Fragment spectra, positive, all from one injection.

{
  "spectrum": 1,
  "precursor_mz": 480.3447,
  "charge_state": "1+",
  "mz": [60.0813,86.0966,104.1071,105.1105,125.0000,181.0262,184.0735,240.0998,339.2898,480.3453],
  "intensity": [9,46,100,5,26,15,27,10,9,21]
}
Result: Composition C24H51NO6P+; not identified further. Class: Glycerophospholipids. It comes off at 5.2 min.
Assigned peaks: m/z 60.0813 C3H10N+ | m/z 86.0966 C5H12N+ | m/z 104.1071 C5H14NO+ | m/z 125.0000 C2H6O4P+ | m/z 181.0262 C5H10O5P+ | m/z 184.0735 C5H15NO4P+ | m/z 240.0998 C8H19NO5P+ | m/z 339.2898 C21H39O3+ | m/z 480.3453 C24H51NO6P+ precursor

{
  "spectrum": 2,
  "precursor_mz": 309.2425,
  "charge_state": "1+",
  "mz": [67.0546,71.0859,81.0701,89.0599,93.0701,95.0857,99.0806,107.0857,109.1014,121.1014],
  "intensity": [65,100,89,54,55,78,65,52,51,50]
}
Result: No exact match. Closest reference: FA 18:3;O ([M+H]+ 295.2268), shifted by +14.0157 (+CH2). Formula C19H32O3, [M+H]+. Most simply one more CH2 (methylated form or homolog), position undetermined. The formula is firmer than the structure. It comes off at 5.2 min.
Assigned peaks: m/z 67.0546 C5H7+ | m/z 71.0859 C5H11+ | m/z 81.0701 C6H9+ | m/z 93.0701 C7H9+ | m/z 95.0857 C7H11+ | m/z 99.0806 C6H11O+ | m/z 107.0857 C8H11+ | m/z 109.1014 C8H13+

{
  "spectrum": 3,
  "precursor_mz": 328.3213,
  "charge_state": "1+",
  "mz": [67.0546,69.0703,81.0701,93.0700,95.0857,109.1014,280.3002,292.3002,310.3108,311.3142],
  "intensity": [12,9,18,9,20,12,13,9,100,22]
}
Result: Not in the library, but it fragments like SPB 17:1;O2 offset by +42.0470 = +C3H6. Likely C20H41NO2, observed as [M+H]+. The link is tentative. It comes off at 5.2 min.
Assigned peaks: m/z 67.0546 C5H7+ | m/z 69.0703 C5H9+ | m/z 81.0701 C6H9+ | m/z 93.0700 C7H9+ | m/z 95.0857 C7H11+ | m/z 109.1014 C8H13+ | m/z 280.3002 C19H38N+ (CH4O2 lost) | m/z 292.3002 C20H38N+ (2 H2O lost) | m/z 310.3108 C20H40NO+ (H2O lost)

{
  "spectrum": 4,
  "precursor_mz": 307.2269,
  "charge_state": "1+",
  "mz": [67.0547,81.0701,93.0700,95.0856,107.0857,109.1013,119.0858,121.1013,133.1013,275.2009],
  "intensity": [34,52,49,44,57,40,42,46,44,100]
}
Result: Composition C19H31O3+; not identified further. It comes off at 5.3 min.
Assigned peaks: m/z 67.0547 C5H7+ | m/z 81.0701 C6H9+ | m/z 93.0700 C7H9+ | m/z 95.0856 C7H11+ | m/z 107.0857 C8H11+ | m/z 109.1013 C8H13+ | m/z 119.0858 C9H11+ | m/z 275.2009 C18H27O2+ (CH4O lost)

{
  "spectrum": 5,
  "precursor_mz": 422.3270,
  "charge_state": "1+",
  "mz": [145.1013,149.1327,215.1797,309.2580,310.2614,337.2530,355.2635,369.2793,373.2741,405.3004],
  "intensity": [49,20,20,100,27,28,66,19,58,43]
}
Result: Composition C25H44NO4+; not identified further. Class: Steroids and steroid derivatives. It comes off at 5.3 min.
Assigned peaks: m/z 145.1013 C11H13+ | m/z 149.1327 C11H17+ | m/z 215.1797 C16H23+ | m/z 309.2580 C23H33+ | m/z 337.2530 C24H33O+ (CH11NO3 lost) | m/z 355.2635 C24H35O2+ (CH9NO2 lost) | m/z 369.2793 C25H37O2+ (2 H2O + NH3 lost) | m/z 373.2741 C24H37O3+ (CH7NO lost) | m/z 405.3004 C25H41O4+ (NH3 lost)

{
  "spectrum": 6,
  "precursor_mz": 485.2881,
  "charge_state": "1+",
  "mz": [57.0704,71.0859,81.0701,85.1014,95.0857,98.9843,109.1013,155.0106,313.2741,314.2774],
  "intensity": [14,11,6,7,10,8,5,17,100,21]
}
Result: Level 3: C22H45O9P | [M+H]+ | LPG 16:0 or isomer. Branching and the place of the chain on the backbone are not determined. (lysophosphatidylglycerol). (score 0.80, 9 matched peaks). It comes off at 5.3 min.
Assigned peaks: m/z 109.1013 C8H13+ | m/z 155.0106 C3H8O5P+ | m/z 313.2741 C19H37O3+

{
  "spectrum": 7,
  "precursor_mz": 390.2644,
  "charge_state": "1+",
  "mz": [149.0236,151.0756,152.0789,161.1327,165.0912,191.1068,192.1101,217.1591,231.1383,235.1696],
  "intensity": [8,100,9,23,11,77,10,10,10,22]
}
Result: Composition C23H36NO4+; not identified further. Class: Prenol lipids. It comes off at 5.3 min.
Assigned peaks: m/z 149.0236 C8H5O3+ | m/z 151.0756 C9H11O2+ | m/z 161.1327 C12H17+ | m/z 165.0912 C10H13O2+ | m/z 191.1068 C12H15O2+ | m/z 217.1591 C15H21O+ | m/z 231.1383 C15H19O2+ | m/z 235.1696 C15H23O2+

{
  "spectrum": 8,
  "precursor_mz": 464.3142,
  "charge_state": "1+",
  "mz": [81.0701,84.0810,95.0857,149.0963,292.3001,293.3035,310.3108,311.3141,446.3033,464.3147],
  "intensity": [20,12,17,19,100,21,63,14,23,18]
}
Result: C23H46NO6P, [M+H]+: LPE O-18:2 or an isomer (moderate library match). Double-bond position and branching are not determined. It comes off at 5.3 min.
Assigned peaks: m/z 81.0701 C6H9+ | m/z 84.0810 C5H10N+ | m/z 95.0857 C7H11+ | m/z 292.3001 C20H38N+ | m/z 310.3108 C20H40NO+ | m/z 464.3147 C23H47NO6P+ precursor

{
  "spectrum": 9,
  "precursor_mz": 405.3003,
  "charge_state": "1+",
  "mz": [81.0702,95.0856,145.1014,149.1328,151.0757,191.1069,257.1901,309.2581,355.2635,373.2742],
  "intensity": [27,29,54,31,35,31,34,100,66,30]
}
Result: Formula C25H40O4, ion [M+H]+. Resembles methyl (3alpha)-3-hydroxy-12-oxocholan-24-oate (COC(=O)CCC(C)C1CCC2C3CCC4CC(O)CCC4(C)C3CC(=O)C12C) but not peak for peak; possibly an isomer. (Lipids and lipid-like molecules > Steroids and steroid derivatives) Possibly an in-source product of scan 5. It comes off at 5.3 min.
Assigned peaks: m/z 81.0702 C6H9+ | m/z 95.0856 C7H11+ | m/z 145.1014 C11H13+ | m/z 149.1328 C11H17+ | m/z 309.2581 C23H33+ (C2H8O4 lost) | m/z 355.2635 C24H35O2+ (CH6O2 lost) | m/z 373.2742 C24H37O3+ (CH4O lost)

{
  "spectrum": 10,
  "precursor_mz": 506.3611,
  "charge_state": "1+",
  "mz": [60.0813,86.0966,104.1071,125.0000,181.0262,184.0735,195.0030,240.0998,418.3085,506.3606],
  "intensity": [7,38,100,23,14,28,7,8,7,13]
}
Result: Likely formula C26H52NO6P ([M+H]+, ion C26H53NO6P+). It comes off at 5.4 min.
Assigned peaks: m/z 60.0813 C3H10N+ | m/z 86.0966 C5H12N+ | m/z 104.1071 C5H14NO+ | m/z 125.0000 C2H6O4P+ | m/z 181.0262 C5H10O5P+ | m/z 184.0735 C5H15NO4P+ | m/z 240.0998 C8H19NO5P+ | m/z 418.3085 C22H45NO4P+ (C4H8O2 lost) | m/z 506.3606 C26H53NO6P+ precursor

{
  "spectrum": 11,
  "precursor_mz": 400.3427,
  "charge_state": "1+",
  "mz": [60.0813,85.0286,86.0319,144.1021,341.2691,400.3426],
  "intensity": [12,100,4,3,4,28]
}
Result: Composition C23H46NO4+; not identified further. It comes off at 5.4 min.
Assigned peaks: m/z 60.0813 C3H10N+ | m/z 85.0286 C4H5O2+ | m/z 341.2691 C20H37O4+ (C3H9N lost) | m/z 400.3426 C23H46NO4+ precursor

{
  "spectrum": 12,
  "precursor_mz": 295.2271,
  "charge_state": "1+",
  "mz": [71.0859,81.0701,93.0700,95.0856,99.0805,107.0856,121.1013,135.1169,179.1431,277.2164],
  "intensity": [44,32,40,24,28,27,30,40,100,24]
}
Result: Lipid FA 18:3;O (C18H30O3, [M+H]+), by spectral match. The places of the oxygens and of any double bond are not determined. Compound class: fatty acid. It comes off at 5.4 min.
Assigned peaks: m/z 71.0859 C5H11+ | m/z 81.0701 C6H9+ | m/z 93.0700 C7H9+ | m/z 95.0856 C7H11+ | m/z 99.0805 C6H11O+ | m/z 107.0856 C8H11+ | m/z 179.1431 C12H19O+ | m/z 277.2164 C18H29O2+ (H2O lost)

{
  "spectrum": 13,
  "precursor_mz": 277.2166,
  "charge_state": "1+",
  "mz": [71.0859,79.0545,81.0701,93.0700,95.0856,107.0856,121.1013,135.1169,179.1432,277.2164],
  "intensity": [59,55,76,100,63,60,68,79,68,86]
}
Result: Composition C18H29O2+; not identified further. It comes off at 5.4 min.
Assigned peaks: m/z 71.0859 C5H11+ | m/z 79.0545 C6H7+ | m/z 81.0701 C6H9+ | m/z 93.0700 C7H9+ | m/z 95.0856 C7H11+ | m/z 107.0856 C8H11+ | m/z 179.1432 C12H19O+ (C6H10O lost) | m/z 277.2164 C18H29O2+ precursor

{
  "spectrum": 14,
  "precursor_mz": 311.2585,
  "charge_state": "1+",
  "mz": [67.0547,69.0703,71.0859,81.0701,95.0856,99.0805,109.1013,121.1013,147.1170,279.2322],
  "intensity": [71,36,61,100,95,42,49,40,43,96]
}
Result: Composition C19H35O3+; not identified further. Class: Fatty Acyls. It comes off at 5.4 min.
Assigned peaks: m/z 67.0547 C5H7+ | m/z 69.0703 C5H9+ | m/z 71.0859 C5H11+ | m/z 81.0701 C6H9+ | m/z 95.0856 C7H11+ | m/z 99.0805 C6H11O+ | m/z 109.1013 C8H13+ | m/z 147.1170 C11H15+ | m/z 279.2322 C18H31O2+ (CH4O lost)

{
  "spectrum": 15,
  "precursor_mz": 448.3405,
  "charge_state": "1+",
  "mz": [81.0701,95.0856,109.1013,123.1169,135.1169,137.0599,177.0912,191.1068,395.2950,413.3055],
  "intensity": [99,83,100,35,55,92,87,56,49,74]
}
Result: Composition C25H47NNaO4+; not identified further. Class: Fatty Acyls. This ion alone may not settle the call. It comes off at 5.4 min.
Assigned peaks: m/z 81.0701 C6H9+ | m/z 95.0856 C7H11+ | m/z 109.1013 C8H13+ | m/z 123.1169 C9H15+ | m/z 137.0599 C8H9O2+ | m/z 177.0912 C11H13O2+ | m/z 191.1068 C12H15O2+

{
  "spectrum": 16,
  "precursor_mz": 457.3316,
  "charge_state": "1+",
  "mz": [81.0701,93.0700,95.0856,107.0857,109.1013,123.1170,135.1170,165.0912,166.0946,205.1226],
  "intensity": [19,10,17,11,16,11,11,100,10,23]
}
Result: Composition C29H45O4+; not identified further. Class: Prenol lipids. It comes off at 5.4 min.
Assigned peaks: m/z 81.0701 C6H9+ | m/z 93.0700 C7H9+ | m/z 95.0856 C7H11+ | m/z 107.0857 C8H11+ | m/z 109.1013 C8H13+ | m/z 123.1170 C9H15+ | m/z 165.0912 C10H13O2+ | m/z 205.1226 C13H17O2+

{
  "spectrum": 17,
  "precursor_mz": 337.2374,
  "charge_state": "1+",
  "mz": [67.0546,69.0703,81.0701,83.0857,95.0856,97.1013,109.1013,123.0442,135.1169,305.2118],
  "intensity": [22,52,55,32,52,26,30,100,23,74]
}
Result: Likely formula C20H32O4 ([M+H]+, ion C20H33O4+). It comes off at 5.5 min.
Assigned peaks: m/z 67.0546 C5H7+ | m/z 69.0703 C5H9+ | m/z 81.0701 C6H9+ | m/z 83.0857 C6H11+ | m/z 95.0856 C7H11+ | m/z 97.1013 C7H13+ | m/z 109.1013 C8H13+ | m/z 123.0442 C7H7O2+ | m/z 305.2118 C19H29O3+ (CH4O lost)
Chance of each structure for C20H32O4 [M+H]+: 0.12 COC(=O)CCCCCCCCCCCCc1cc(O)cc(O)c1 (in silico) | 0.88 not listed

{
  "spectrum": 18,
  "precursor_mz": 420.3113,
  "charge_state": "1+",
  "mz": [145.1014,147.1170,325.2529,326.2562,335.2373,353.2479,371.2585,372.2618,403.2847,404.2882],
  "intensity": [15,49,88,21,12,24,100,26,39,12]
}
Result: Composition C25H42NO4+; not identified further. Class: Steroids and steroid derivatives. It comes off at 5.5 min.
Assigned peaks: m/z 145.1014 C11H13+ | m/z 147.1170 C11H15+ | m/z 325.2529 C23H33O+ (C2H9NO3 lost) | m/z 335.2373 C24H31O+ (CH11NO3 lost) | m/z 353.2479 C24H33O2+ (CH9NO2 lost) | m/z 371.2585 C24H35O3+ (CH7NO lost) | m/z 403.2847 C25H39O4+ (NH3 lost)

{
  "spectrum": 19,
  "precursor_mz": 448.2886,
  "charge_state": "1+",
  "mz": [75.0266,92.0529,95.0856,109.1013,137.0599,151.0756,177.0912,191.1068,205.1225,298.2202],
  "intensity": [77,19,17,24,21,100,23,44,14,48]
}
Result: Composition C26H42NO3S+; not identified further. It comes off at 5.5 min.
Assigned peaks: m/z 75.0266 C3H7S+ | m/z 92.0529 C3H10NS+ | m/z 95.0856 C7H11+ | m/z 109.1013 C8H13+ | m/z 137.0599 C8H9O2+ | m/z 151.0756 C9H11O2+ | m/z 177.0912 C11H13O2+ | m/z 191.1068 C12H15O2+ | m/z 205.1225 C13H17O2+ | m/z 298.2202 C17H32NOS+

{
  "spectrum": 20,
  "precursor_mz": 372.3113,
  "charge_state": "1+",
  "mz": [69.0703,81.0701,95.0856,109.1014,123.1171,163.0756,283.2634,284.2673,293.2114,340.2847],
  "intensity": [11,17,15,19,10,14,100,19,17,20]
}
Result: Composition C21H42NO4+; not identified further. It comes off at 5.5 min.
Assigned peaks: m/z 69.0703 C5H9+ | m/z 81.0701 C6H9+ | m/z 95.0856 C7H11+ | m/z 109.1014 C8H13+ | m/z 123.1171 C9H15+ | m/z 163.0756 C10H11O2+ | m/z 283.2634 C18H35O2+ (C3H7NO2 lost) | m/z 340.2847 C20H38NO3+ (CH4O lost)

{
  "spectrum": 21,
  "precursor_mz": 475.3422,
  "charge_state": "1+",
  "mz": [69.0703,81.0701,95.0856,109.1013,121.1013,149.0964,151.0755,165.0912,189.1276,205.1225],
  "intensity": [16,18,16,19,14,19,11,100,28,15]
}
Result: Composition C29H47O5+; not identified further. Class: Prenol lipids. It comes off at 5.5 min.
Assigned peaks: m/z 69.0703 C5H9+ | m/z 81.0701 C6H9+ | m/z 95.0856 C7H11+ | m/z 109.1013 C8H13+ | m/z 149.0964 C10H13O+ | m/z 151.0755 C9H11O2+ | m/z 165.0912 C10H13O2+ | m/z 189.1276 C13H17O+ | m/z 205.1225 C13H17O2+

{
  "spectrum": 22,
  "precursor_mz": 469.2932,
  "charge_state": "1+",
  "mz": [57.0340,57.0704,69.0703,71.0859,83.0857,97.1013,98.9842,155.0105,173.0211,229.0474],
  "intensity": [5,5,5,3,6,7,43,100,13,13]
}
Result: [M+H]+ of LPG O-16:1, C22H45O8P. It comes off at 5.5 min.
Assigned peaks: m/z 57.0340 C3H5O+ | m/z 57.0704 C4H9+ | m/z 69.0703 C5H9+ | m/z 83.0857 C6H11+ | m/z 97.1013 C7H13+ | m/z 98.9842 H4O4P+ | m/z 155.0105 C3H8O5P+ | m/z 173.0211 C3H10O6P+ | m/z 229.0474 C6H14O7P+

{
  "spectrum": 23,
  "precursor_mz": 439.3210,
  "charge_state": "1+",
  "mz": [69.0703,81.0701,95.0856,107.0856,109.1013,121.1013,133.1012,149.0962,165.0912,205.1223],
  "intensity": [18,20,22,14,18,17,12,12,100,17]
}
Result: Composition C29H43O3+; not identified further. It comes off at 5.5 min.
Assigned peaks: m/z 69.0703 C5H9+ | m/z 81.0701 C6H9+ | m/z 95.0856 C7H11+ | m/z 107.0856 C8H11+ | m/z 109.1013 C8H13+ | m/z 149.0962 C10H13O+ | m/z 165.0912 C10H13O2+ | m/z 205.1223 C13H17O2+

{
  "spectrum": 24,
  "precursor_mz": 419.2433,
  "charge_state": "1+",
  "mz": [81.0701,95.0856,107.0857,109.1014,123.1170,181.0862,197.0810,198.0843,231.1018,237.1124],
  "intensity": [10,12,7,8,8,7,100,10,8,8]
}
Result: Composition C24H35O6+; not identified further. Class: Prenol lipids. It comes off at 5.5 min.
Assigned peaks: m/z 81.0701 C6H9+ | m/z 95.0856 C7H11+ | m/z 107.0857 C8H11+ | m/z 109.1014 C8H13+ | m/z 123.1170 C9H15+ | m/z 181.0862 C10H13O3+ | m/z 197.0810 C10H13O4+ | m/z 231.1018 C14H15O3+ | m/z 237.1124 C13H17O4+

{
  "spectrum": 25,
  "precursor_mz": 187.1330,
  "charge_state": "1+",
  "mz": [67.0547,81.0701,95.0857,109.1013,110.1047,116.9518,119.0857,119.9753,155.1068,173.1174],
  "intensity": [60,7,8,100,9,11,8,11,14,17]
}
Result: Likely formula C10H18O3 ([M+H]+, ion C10H19O3+). It comes off at 5.6 min.
Assigned peaks: m/z 67.0547 C5H7+ | m/z 81.0701 C6H9+ | m/z 95.0857 C7H11+ (C3H8O3 lost) | m/z 109.1013 C8H13+ (C2H6O3 lost) | m/z 119.0857 C9H11+ (CH8O3 lost) | m/z 155.1068 C9H15O2+ (CH4O lost) | m/z 173.1174 C9H17O3+ (CH2 lost)
Chance of each structure for C10H18O3 [M+H]+: 0.23 Methyl 9-oxononanoate, COC(=O)CCCCCCCC=O | 0.77 not listed

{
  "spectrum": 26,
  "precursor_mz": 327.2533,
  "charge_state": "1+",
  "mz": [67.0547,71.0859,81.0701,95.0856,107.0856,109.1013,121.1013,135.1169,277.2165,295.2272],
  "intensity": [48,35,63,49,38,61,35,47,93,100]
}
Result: Likely formula C19H34O4 ([M+H]+, ion C19H35O4+). Class: Fatty Acyls. It comes off at 5.6 min.
Assigned peaks: m/z 67.0547 C5H7+ | m/z 71.0859 C5H11+ | m/z 81.0701 C6H9+ | m/z 95.0856 C7H11+ | m/z 107.0856 C8H11+ | m/z 109.1013 C8H13+ | m/z 277.2165 C18H29O2+ (CH6O2 lost) | m/z 295.2272 C18H31O3+ (CH4O lost)

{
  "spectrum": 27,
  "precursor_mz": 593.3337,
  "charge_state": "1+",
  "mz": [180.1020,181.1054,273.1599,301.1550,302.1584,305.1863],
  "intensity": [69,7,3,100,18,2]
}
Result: Composition C33H45N4O6+; not identified further. Class: Tetrapyrroles and derivatives. It comes off at 5.6 min.
Assigned peaks: m/z 180.1020 C10H14NO2+ | m/z 301.1550 C17H21N2O3+

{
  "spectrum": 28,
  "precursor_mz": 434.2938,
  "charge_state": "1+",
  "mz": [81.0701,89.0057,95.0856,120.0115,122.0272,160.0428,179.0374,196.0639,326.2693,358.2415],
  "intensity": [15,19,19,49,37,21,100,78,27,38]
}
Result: Composition C22H44NO5S+; not identified further. Class: Carboxylic acids and derivatives. It comes off at 5.6 min.
Assigned peaks: m/z 81.0701 C6H9+ | m/z 89.0057 C3H5OS+ | m/z 95.0856 C7H11+ | m/z 120.0115 C3H6NO2S+ | m/z 122.0272 C3H8NO2S+ | m/z 160.0428 C6H10NO2S+ | m/z 179.0374 C6H11O4S+ | m/z 196.0639 C6H14NO4S+ | m/z 326.2693 C19H36NO3+ | m/z 358.2415 C19H36NO3S+ (C3H8O2 lost)

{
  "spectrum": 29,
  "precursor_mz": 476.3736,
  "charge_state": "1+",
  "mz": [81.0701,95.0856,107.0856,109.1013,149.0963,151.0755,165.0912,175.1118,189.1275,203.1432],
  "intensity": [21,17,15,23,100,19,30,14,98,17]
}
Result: Composition C29H50NO4+; not identified further. It comes off at 5.6 min.
Assigned peaks: m/z 81.0701 C6H9+ | m/z 95.0856 C7H11+ | m/z 107.0856 C8H11+ | m/z 109.1013 C8H13+ | m/z 149.0963 C10H13O+ | m/z 151.0755 C9H11O2+ | m/z 165.0912 C10H13O2+ | m/z 175.1118 C12H15O+ | m/z 189.1275 C13H17O+ | m/z 203.1432 C14H19O+

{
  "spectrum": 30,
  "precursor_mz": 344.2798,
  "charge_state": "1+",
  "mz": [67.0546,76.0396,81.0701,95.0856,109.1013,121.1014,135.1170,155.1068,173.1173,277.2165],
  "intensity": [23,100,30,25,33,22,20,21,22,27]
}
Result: Composition C19H38NO4+; not identified further. It comes off at 5.6 min.
Assigned peaks: m/z 67.0546 C5H7+ | m/z 76.0396 C2H6NO2+ | m/z 81.0701 C6H9+ | m/z 95.0856 C7H11+ | m/z 109.1013 C8H13+ | m/z 155.1068 C9H15O2+ | m/z 173.1173 C9H17O3+ | m/z 277.2165 C18H29O2+ (CH9NO2 lost)

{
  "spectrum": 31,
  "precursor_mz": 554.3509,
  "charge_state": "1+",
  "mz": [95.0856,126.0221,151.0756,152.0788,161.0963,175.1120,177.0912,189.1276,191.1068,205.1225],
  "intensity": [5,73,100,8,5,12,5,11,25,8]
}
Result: Composition C30H52NO6S+; not identified further. It comes off at 5.6 min.
Assigned peaks: m/z 95.0856 C7H11+ | m/z 126.0221 C2H8NO3S+ | m/z 151.0756 C9H11O2+ | m/z 161.0963 C11H13O+ | m/z 175.1120 C12H15O+ | m/z 177.0912 C11H13O2+ | m/z 189.1276 C13H17O+ | m/z 191.1068 C12H15O2+ | m/z 205.1225 C13H17O2+

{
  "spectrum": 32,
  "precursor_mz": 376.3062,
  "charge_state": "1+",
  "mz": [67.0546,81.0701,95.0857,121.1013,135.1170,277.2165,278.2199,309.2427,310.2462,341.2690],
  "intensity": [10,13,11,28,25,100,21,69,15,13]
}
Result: Likely formula C20H38O5 ([M+NH4]+, ion C20H42NO5+). Class: Fatty Acyls. It comes off at 5.6 min.
Assigned peaks: m/z 67.0546 C5H7+ | m/z 81.0701 C6H9+ | m/z 95.0857 C7H11+ | m/z 277.2165 C18H29O2+ (C2H13NO3 lost) | m/z 309.2427 C19H33O3+ (CH9NO2 lost) | m/z 341.2690 C20H37O4+ (H2O + NH3 lost)

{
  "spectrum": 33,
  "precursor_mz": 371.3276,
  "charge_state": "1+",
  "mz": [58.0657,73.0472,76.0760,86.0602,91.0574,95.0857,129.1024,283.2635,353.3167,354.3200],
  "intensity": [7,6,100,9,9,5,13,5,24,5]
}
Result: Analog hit: a known compound | CCCCCCCCCCCCCCCC(=O)NCC(C)O | [M+H]+ | delta +57.0215 | +C2H3NO. That gives C21H42N2O3 ([M+H]+). The link is tentative. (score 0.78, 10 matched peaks). It comes off at 5.6 min.
Assigned peaks: m/z 76.0760 C3H10NO+ | m/z 95.0857 C7H11+ | m/z 353.3167 C21H41N2O2+ (H2O lost)

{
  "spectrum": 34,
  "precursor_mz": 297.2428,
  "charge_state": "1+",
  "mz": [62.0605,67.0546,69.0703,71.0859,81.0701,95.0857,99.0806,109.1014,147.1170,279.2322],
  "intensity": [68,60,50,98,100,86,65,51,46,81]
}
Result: Composition C18H33O3+; not identified further. It comes off at 5.7 min.
Assigned peaks: m/z 67.0546 C5H7+ | m/z 69.0703 C5H9+ | m/z 71.0859 C5H11+ | m/z 81.0701 C6H9+ | m/z 95.0857 C7H11+ | m/z 99.0806 C6H11O+ | m/z 109.1014 C8H13+ | m/z 147.1170 C11H15+ | m/z 279.2322 C18H31O2+ (H2O lost)

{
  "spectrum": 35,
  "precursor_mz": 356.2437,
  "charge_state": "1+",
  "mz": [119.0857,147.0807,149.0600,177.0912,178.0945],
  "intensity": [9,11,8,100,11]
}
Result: C19H30O5, seen as [M+NH4]+; assigned to Piperonyl butoxide, CCCCOCCOCCOCc1cc2c(cc1CCC)OCO2. Class: Benzodioxoles. It comes off at 5.7 min.
Assigned peaks: m/z 119.0857 C9H11+ | m/z 147.0807 C10H11O+ | m/z 149.0600 C9H9O2+ | m/z 177.0912 C11H13O2+ from *Cc1cc2c(cc1CCC)OCO2
Chance of each structure for C19H30O5 [M+NH4]+: 0.92 Piperonyl butoxide, CCCCOCCOCCOCc1cc2c(cc1CCC)OCO2 | 0.08 not listed

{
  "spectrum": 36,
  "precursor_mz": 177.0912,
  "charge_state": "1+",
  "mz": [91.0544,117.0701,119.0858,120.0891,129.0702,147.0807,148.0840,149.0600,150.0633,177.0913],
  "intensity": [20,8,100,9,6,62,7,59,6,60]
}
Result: Composition C11H13O2+; not identified further. Class: Benzodioxoles. It comes off at 5.7 min.
Assigned peaks: m/z 91.0544 C7H7+ (C4H6O2 lost) | m/z 117.0701 C9H9+ (C2H4O2 lost) | m/z 119.0858 C9H11+ (C2H2O2 lost) | m/z 129.0702 C10H9+ (CH4O2 lost) | m/z 147.0807 C10H11O+ (CH2O lost) | m/z 149.0600 C9H9O2+ (C2H4 lost) | m/z 177.0913 C11H13O2+ precursor

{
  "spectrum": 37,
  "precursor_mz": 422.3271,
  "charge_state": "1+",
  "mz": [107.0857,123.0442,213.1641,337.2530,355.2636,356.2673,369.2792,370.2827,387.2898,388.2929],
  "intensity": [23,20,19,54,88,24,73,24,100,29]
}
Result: Likely formula C25H40O4 ([M+NH4]+, ion C25H44NO4+). Class: Steroids and steroid derivatives. It comes off at 5.7 min.
Assigned peaks: m/z 107.0857 C8H11+ | m/z 123.0442 C7H7O2+ | m/z 213.1641 C16H21+ | m/z 337.2530 C24H33O+ (CH11NO3 lost) | m/z 355.2636 C24H35O2+ (CH9NO2 lost) | m/z 369.2792 C25H37O2+ (2 H2O + NH3 lost) | m/z 387.2898 C25H39O3+ (H2O + NH3 lost)
Chance of each structure for C25H40O4 [M+NH4]+: 0.23 COC(=O)CCC(C)C1CCC2C3CCC4CC(=O)CCC4(C)C3CC(O)C12C | 0.07 COC(=O)CCC(C)C1CCC2C3CCC4CC(O)CCC4(C)C3C3OC3C12C | 0.05 COC(=O)CCC(C)C1CCC2C3CCC4CC(O)CCC4(C)C34OC4CC12C | 0.05 7b-Hydroxy-3-oxo-5b-cholan-24-oate, COC(=O)CCC(C)C1CCC2C3C(O)CC4CC(=O)CCC4(C)C3CCC12C | 0.60 not listed

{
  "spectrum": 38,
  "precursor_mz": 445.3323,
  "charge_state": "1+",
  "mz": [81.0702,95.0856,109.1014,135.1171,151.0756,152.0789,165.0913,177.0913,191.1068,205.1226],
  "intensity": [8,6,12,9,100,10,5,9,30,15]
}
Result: Composition C28H45O4+; not identified further. It comes off at 5.7 min.
Assigned peaks: m/z 81.0702 C6H9+ | m/z 95.0856 C7H11+ | m/z 109.1014 C8H13+ | m/z 151.0756 C9H11O2+ | m/z 165.0913 C10H13O2+ | m/z 177.0913 C11H13O2+ | m/z 191.1068 C12H15O2+ | m/z 205.1226 C13H17O2+

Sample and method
Source: Mus musculus
MS platform: Q Exactive
Sample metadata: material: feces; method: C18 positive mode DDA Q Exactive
Title: Maternal Infant Mouse Antibiotics
Keywords: antibiotics, milk
